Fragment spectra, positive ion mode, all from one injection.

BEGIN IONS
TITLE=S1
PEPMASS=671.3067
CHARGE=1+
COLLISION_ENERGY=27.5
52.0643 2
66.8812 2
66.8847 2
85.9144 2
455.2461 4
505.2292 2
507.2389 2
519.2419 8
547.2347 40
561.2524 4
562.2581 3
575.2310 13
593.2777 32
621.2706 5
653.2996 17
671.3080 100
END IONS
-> Likely formula C37H42N4O8 ([M+H]+, ion C37H43N4O8+). Likely class: Tetrapyrroles and derivatives.
Chance of each structure for C37H42N4O8 [M+H]+: CCC1c2cc3[nH]c(c(C(=O)C(=O)OC)c4nc(cc5[nH]c(cc(n2)C1C)c(C(C)=O)c5C)C(C)C4CCC(=O)OC)c(C(=O)OC)c3C 0.23; not listed 0.77
Fragment ions: 547.2347 C32H35O8+; 575.2310 C34H31N4O5+ (loss of C3H12O3); 593.2777 C35H37N4O5+ (loss of C2H6O3); 621.2706 C36H37N4O6+ (loss of CH6O2); 653.2996 C37H41N4O7+ (loss of H2O); 671.3080 C37H43N4O8+ (precursor)

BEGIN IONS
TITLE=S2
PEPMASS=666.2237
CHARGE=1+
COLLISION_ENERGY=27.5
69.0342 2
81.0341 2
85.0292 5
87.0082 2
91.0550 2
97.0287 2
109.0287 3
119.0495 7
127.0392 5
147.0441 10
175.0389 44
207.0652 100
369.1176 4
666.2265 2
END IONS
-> Likely formula C27H36O18 ([M+NH4]+, ion C27H40NO18+).
Fragment ions: 85.0292 C4H5O2+; 119.0495 C8H7O+; 127.0392 C6H7O3+; 147.0441 C9H7O2+; 175.0389 C10H7O3+; 207.0652 C11H11O4+; 666.2265 C27H40NO18+ (precursor)

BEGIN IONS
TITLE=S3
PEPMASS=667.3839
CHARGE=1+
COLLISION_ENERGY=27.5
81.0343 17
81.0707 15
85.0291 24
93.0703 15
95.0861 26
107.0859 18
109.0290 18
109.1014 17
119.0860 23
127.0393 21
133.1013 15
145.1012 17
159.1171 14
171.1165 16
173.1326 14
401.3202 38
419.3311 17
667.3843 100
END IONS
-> Level 4: C39H54O9 | [M+H]+.
Fragment ions: 81.0343 C5H5O+; 81.0707 C6H9+; 85.0291 C4H5O2+; 93.0703 C7H9+; 95.0861 C7H11+; 107.0859 C8H11+; 109.0290 C6H5O2+; 109.1014 C8H13+; 119.0860 C9H11+; 127.0393 C6H7O3+; 133.1013 C10H13+; 145.1012 C11H13+; 159.1171 C12H15+; 171.1165 C13H15+; 173.1326 C13H17+; 401.3202 C30H41+; 419.3311 C30H43O+; 667.3843 C39H55O9+ (precursor)

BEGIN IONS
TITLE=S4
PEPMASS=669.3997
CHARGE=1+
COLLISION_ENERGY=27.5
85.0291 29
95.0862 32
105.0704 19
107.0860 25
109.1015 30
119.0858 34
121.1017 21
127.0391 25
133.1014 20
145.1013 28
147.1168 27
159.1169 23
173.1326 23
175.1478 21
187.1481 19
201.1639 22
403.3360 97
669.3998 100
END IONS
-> Level 4: C39H56O9 | [M+H]+.
Fragment ions: 85.0291 C4H5O2+; 95.0862 C7H11+; 105.0704 C8H9+; 107.0860 C8H11+; 109.1015 C8H13+; 119.0858 C9H11+; 121.1017 C9H13+; 127.0391 C6H7O3+; 133.1014 C10H13+; 145.1013 C11H13+; 147.1168 C11H15+; 159.1169 C12H15+; 173.1326 C13H17+; 175.1478 C13H19+; 187.1481 C14H19+; 201.1639 C15H21+; 403.3360 C30H43+; 669.3998 C39H57O9+ (precursor)

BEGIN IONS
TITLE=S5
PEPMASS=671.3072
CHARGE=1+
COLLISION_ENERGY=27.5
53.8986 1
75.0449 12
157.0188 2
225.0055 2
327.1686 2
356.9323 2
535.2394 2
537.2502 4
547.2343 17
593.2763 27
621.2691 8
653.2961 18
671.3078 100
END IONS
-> Likely formula C37H42N4O8 ([M+H]+, ion C37H43N4O8+). Likely class: Tetrapyrroles and derivatives.
Chance of each structure for C37H42N4O8 [M+H]+: CCC1c2cc3[nH]c(c(C(=O)C(=O)OC)c4nc(cc5[nH]c(cc(n2)C1C)c(C(C)=O)c5C)C(C)C4CCC(=O)OC)c(C(=O)OC)c3C 0.23; not listed 0.77
Fragment ions: 75.0449 C3H7O2+; 547.2343 C32H35O8+; 593.2763 C35H37N4O5+ (loss of C2H6O3); 653.2961 C37H41N4O7+ (loss of H2O); 671.3078 C37H43N4O8+ (precursor)

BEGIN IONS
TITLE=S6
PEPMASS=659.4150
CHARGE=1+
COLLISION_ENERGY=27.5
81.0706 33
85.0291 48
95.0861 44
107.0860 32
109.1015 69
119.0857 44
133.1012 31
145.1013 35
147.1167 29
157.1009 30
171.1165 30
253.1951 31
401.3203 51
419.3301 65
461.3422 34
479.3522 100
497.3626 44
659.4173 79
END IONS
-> Ion formula C38H59O9+; adduct and structure open.
Fragment ions: 81.0706 C6H9+; 85.0291 C4H5O2+; 95.0861 C7H11+; 107.0860 C8H11+; 109.1015 C8H13+; 119.0857 C9H11+; 133.1012 C10H13+; 145.1013 C11H13+; 147.1167 C11H15+; 157.1009 C12H13+; 171.1165 C13H15+; 253.1951 C19H25+; 401.3203 C30H41+; 419.3301 C30H43O+; 461.3422 C32H45O2+; 479.3522 C32H47O3+; 497.3626 C32H49O4+; 659.4173 C38H59O9+ (precursor)

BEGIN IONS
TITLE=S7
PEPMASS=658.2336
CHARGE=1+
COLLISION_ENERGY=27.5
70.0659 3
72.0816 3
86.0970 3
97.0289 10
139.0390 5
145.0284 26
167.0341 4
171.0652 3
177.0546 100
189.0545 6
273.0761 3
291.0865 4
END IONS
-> Likely formula C29H36O16 ([M+NH4]+, ion C29H40NO16+).
Chance of each structure for C29H36O16 [M+NH4]+: COc1cc(C=CC(=O)OCC2(O)COC(OCC3OC(Oc4cc(OC)c(O)c(OC)c4)C(O)C(O)C3O)C2O)ccc1O (in silico) 0.20; not listed 0.80
Fragment ions: 97.0289 C5H5O2+; 139.0390 C7H7O3+; 145.0284 C9H5O2+; 177.0546 C10H9O3+; 189.0545 C11H9O3+

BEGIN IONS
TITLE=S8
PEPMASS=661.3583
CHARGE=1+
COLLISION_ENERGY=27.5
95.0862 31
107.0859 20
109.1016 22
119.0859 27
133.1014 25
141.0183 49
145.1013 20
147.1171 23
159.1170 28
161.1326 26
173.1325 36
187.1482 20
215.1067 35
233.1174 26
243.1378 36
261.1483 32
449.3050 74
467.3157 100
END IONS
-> Ion formula C36H53O11+; adduct and structure open.
Fragment ions: 95.0862 C7H11+; 107.0859 C8H11+; 109.1016 C8H13+; 119.0859 C9H11+; 133.1014 C10H13+; 141.0183 C6H5O4+; 145.1013 C11H13+; 147.1171 C11H15+; 159.1170 C12H15+; 161.1326 C12H17+; 173.1325 C13H17+; 187.1482 C14H19+; 215.1067 C14H15O2+; 233.1174 C14H17O3+; 243.1378 C16H19O2+; 261.1483 C16H21O3+; 449.3050 C30H41O3+; 467.3157 C30H43O4+

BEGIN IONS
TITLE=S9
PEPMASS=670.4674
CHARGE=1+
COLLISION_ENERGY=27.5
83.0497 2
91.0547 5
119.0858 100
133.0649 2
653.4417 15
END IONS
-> Ion formula probably C40H64NO7+.
Fragment ions: 91.0547 C7H7+; 119.0858 C9H11+; 653.4417 C40H61O7+ (loss of NH3)

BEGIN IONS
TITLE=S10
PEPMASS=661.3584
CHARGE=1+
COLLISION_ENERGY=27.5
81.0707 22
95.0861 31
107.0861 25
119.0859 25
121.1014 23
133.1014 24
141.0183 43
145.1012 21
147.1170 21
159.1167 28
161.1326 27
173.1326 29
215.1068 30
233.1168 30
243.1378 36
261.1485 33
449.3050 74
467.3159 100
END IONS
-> Ion formula C36H53O11+; adduct and structure open.
Fragment ions: 81.0707 C6H9+; 95.0861 C7H11+; 107.0861 C8H11+; 119.0859 C9H11+; 121.1014 C9H13+; 133.1014 C10H13+; 141.0183 C6H5O4+; 145.1012 C11H13+; 147.1170 C11H15+; 159.1167 C12H15+; 161.1326 C12H17+; 173.1326 C13H17+; 215.1068 C14H15O2+; 233.1168 C14H17O3+; 243.1378 C16H19O2+; 261.1485 C16H21O3+; 449.3050 C30H41O3+; 467.3159 C30H43O4+

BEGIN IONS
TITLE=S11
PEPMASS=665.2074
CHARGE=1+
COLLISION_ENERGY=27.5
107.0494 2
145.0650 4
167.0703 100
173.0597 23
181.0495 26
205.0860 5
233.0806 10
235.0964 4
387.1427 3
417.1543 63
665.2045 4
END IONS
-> Likely formula C31H36O16 ([M+H]+, ion C31H37O16+).
Fragment ions: 167.0703 C9H11O3+; 173.0597 C11H9O2+; 181.0495 C9H9O4+; 205.0860 C12H13O3+; 233.0806 C13H13O4+; 417.1543 C22H25O8+; 665.2045 C31H37O16+ (precursor)

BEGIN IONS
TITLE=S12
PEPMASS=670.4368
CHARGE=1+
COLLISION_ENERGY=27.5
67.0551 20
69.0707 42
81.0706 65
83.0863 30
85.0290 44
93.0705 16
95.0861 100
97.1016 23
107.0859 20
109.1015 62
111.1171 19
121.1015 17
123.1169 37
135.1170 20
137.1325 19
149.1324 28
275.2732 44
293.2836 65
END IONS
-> Likely formula C32H60O13 ([M+NH4]+, ion C32H64NO13+).
Fragment ions: 67.0551 C5H7+; 69.0707 C5H9+; 81.0706 C6H9+; 83.0863 C6H11+; 85.0290 C4H5O2+; 93.0705 C7H9+; 95.0861 C7H11+; 97.1016 C7H13+; 107.0859 C8H11+; 109.1015 C8H13+; 111.1171 C8H15+; 121.1015 C9H13+; 123.1169 C9H15+; 135.1170 C10H15+; 137.1325 C10H17+; 149.1324 C11H17+; 275.2732 C20H35+; 293.2836 C20H37O+

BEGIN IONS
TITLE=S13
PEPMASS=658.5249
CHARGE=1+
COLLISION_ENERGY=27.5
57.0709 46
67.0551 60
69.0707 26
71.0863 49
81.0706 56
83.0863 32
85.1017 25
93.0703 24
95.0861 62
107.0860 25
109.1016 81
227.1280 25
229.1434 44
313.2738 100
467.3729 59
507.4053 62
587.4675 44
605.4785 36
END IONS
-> Likely formula C37H68O8 ([M+NH4]+, ion C37H72NO8+).
Fragment ions: 57.0709 C4H9+; 67.0551 C5H7+; 69.0707 C5H9+; 71.0863 C5H11+; 81.0706 C6H9+; 83.0863 C6H11+; 85.1017 C6H13+; 93.0703 C7H9+; 95.0861 C7H11+; 107.0860 C8H11+; 109.1016 C8H13+; 227.1280 C12H19O4+; 229.1434 C12H21O4+; 313.2738 C19H37O3+; 467.3729 C28H51O5+; 587.4675 C37H63O5+ (loss of H9NO3); 605.4785 C37H65O6+ (loss of 2 H2O + NH3)

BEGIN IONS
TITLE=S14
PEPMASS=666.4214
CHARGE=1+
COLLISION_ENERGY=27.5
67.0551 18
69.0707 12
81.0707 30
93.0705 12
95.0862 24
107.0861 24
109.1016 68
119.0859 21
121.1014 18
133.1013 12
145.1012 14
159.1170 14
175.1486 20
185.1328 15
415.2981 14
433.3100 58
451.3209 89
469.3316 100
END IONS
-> Likely formula C36H56O10 ([M+NH4]+, ion C36H60NO10+).
Fragment ions: 67.0551 C5H7+; 69.0707 C5H9+; 81.0707 C6H9+; 93.0705 C7H9+; 95.0862 C7H11+; 107.0861 C8H11+; 109.1016 C8H13+; 119.0859 C9H11+; 121.1014 C9H13+; 133.1013 C10H13+; 145.1012 C11H13+; 159.1170 C12H15+; 175.1486 C13H19+; 185.1328 C14H17+; 469.3316 C30H45O4+

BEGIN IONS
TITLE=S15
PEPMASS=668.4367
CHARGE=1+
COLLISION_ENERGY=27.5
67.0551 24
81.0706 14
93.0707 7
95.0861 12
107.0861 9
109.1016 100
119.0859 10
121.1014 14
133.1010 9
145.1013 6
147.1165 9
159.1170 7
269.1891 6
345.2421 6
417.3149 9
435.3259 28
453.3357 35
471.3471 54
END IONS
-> Likely formula C36H58O10 ([M+NH4]+, ion C36H62NO10+).
Fragment ions: 67.0551 C5H7+; 81.0706 C6H9+; 93.0707 C7H9+; 95.0861 C7H11+; 107.0861 C8H11+; 109.1016 C8H13+; 119.0859 C9H11+; 121.1014 C9H13+; 133.1010 C10H13+; 145.1013 C11H13+; 147.1165 C11H15+; 159.1170 C12H15+; 345.2421 C22H33O3+; 471.3471 C30H47O4+

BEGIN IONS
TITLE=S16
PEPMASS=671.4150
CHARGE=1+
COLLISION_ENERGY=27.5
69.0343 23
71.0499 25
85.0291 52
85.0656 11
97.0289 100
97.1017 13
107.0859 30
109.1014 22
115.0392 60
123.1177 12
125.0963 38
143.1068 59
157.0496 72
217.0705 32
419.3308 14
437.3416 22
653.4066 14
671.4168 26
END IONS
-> Ion formula C39H59O9+; adduct and structure open.
Chance of each structure for C39H62O11 [M+H-2H2O]+: CC(=O)OC1C(O)COC(OC2CCC34CC35CCC3(C)C(C6(C)CCC(C(C)(C)O)O6)C(O)CC3(C)C5CC(O)C4C2(C)C)C1OC(C)=O 0.10; not listed 0.90
Fragment ions: 69.0343 C4H5O+; 71.0499 C4H7O+; 85.0291 C4H5O2+; 85.0656 C5H9O+; 97.0289 C5H5O2+; 97.1017 C7H13+; 107.0859 C8H11+; 109.1014 C8H13+; 115.0392 C5H7O3+; 123.1177 C9H15+; 125.0963 C8H13O+; 143.1068 C8H15O2+; 157.0496 C7H9O4+; 217.0705 C9H13O6+; 419.3308 C30H43O+; 437.3416 C30H45O2+; 653.4066 C39H57O8+ (loss of H2O); 671.4168 C39H59O9+ (precursor)

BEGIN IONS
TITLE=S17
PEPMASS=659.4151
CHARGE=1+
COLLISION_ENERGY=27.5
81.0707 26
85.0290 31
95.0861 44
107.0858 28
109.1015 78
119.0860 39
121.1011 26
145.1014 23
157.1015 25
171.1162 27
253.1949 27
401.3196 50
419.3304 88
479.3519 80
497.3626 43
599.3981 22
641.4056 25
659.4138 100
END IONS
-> Ion formula C38H59O9+; adduct and structure open.
Fragment ions: 81.0707 C6H9+; 85.0290 C4H5O2+; 95.0861 C7H11+; 107.0858 C8H11+; 109.1015 C8H13+; 119.0860 C9H11+; 121.1011 C9H13+; 145.1014 C11H13+; 157.1015 C12H13+; 171.1162 C13H15+; 253.1949 C19H25+; 401.3196 C30H41+; 419.3304 C30H43O+; 479.3519 C32H47O3+; 497.3626 C32H49O4+; 641.4056 C38H57O8+ (loss of H2O); 659.4138 C38H59O9+ (precursor)

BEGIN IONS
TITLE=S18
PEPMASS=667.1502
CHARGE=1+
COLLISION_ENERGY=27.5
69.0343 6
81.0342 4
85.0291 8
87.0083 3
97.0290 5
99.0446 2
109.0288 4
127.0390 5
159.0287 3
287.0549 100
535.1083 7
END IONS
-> Likely formula C29H30O18 ([M+H]+, ion C29H31O18+). Likely class: Flavonoids.
Fragment ions: 69.0343 C4H5O+; 81.0342 C5H5O+; 85.0291 C4H5O2+; 97.0290 C5H5O2+; 109.0288 C6H5O2+; 127.0390 C6H7O3+; 287.0549 C15H11O6+; 535.1083 C24H23O14+

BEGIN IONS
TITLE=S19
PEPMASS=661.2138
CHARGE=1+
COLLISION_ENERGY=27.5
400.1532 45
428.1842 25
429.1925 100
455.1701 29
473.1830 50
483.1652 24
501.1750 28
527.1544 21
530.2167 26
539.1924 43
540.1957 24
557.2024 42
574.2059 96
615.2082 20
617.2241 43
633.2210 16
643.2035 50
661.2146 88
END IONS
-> Best formula C30H36ClF3N2O9 as [M+H]+; not identified further.
Fragment ions: 539.1924 C27H31ClF3N2O4+; 540.1957 C27H33ClF2NO6+; 557.2024 C27H33ClF3N2O5+; 574.2059 C30H31F3NO7+ (loss of H6ClNO2); 615.2082 C29H35ClF3N2O7+ (loss of CH2O2); 617.2241 C29H37ClF3N2O7+ (loss of CO2); 633.2210 C29H37ClF3N2O8+ (loss of CO); 643.2035 C30H35ClF3N2O8+ (loss of H2O); 661.2146 C30H37ClF3N2O9+ (precursor)

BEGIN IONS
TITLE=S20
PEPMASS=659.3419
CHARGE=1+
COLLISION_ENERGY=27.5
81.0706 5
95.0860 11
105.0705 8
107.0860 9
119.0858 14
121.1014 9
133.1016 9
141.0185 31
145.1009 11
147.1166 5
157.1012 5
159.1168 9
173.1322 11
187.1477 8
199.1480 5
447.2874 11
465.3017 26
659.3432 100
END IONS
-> Ion formula probably C36H51O11+.
Fragment ions: 81.0706 C6H9+; 95.0860 C7H11+; 105.0705 C8H9+; 107.0860 C8H11+; 119.0858 C9H11+; 121.1014 C9H13+; 133.1016 C10H13+; 141.0185 C6H5O4+; 145.1009 C11H13+; 147.1166 C11H15+; 157.1012 C12H13+; 159.1168 C12H15+; 173.1322 C13H17+; 187.1477 C14H19+; 199.1480 C15H19+; 465.3017 C30H41O4+; 659.3432 C36H51O11+ (precursor)

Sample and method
Study organism: Astragalus membranaceus
MS platform: Q Exactive
Title: Reference metabolome of Astragalus membranaceus, several tissues, redundant spectra removed
